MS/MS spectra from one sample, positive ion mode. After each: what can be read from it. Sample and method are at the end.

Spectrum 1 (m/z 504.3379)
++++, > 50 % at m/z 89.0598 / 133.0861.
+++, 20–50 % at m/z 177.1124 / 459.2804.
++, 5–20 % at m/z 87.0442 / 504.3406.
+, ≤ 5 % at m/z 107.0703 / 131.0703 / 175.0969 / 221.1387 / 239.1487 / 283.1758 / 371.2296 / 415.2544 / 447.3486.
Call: C22H50NO11+; most likely C22H46O11 as [M+NH4]+. No structure assigned. Class: Organooxygen compounds. Estimated probability 0.94. Eluted at 4.1 min.
Chance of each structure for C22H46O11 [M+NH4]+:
- CCOCCOCCOCCOCCOCCOCCOCCOCCOCCOCCO 0.56
- OCCOCCOCCOCCOCCCCOCCOCCOCCOCCOCCO 0.03
- other 0.41

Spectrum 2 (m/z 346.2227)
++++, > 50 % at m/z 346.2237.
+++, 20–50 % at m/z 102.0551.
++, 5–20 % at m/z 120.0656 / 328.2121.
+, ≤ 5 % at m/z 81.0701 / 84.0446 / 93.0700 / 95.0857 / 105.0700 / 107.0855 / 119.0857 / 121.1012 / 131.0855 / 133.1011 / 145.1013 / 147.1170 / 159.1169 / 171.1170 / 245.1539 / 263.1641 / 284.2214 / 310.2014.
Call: C17H32NO6+; most likely C17H31NO6 as [M+H]+. No structure assigned. Estimated probability 0.75. Eluted at 4.1 min.

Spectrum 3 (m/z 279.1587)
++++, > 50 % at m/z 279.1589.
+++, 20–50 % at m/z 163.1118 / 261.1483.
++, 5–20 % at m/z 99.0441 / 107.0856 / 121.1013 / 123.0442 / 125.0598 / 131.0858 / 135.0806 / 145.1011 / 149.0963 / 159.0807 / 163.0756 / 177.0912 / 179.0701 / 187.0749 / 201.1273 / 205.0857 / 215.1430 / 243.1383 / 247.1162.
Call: Composition C16H23O4+; not identified further. Estimated probability 1.00. Eluted at 4.1 min.

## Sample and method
Sample origin: Pseudo-nitzschia hasleana
Instrument: Q-Exactive
Material: culture dissolved organic matter
Extract: unfiltered
Project: Pseudonitzschia Metabolomes
MassIVE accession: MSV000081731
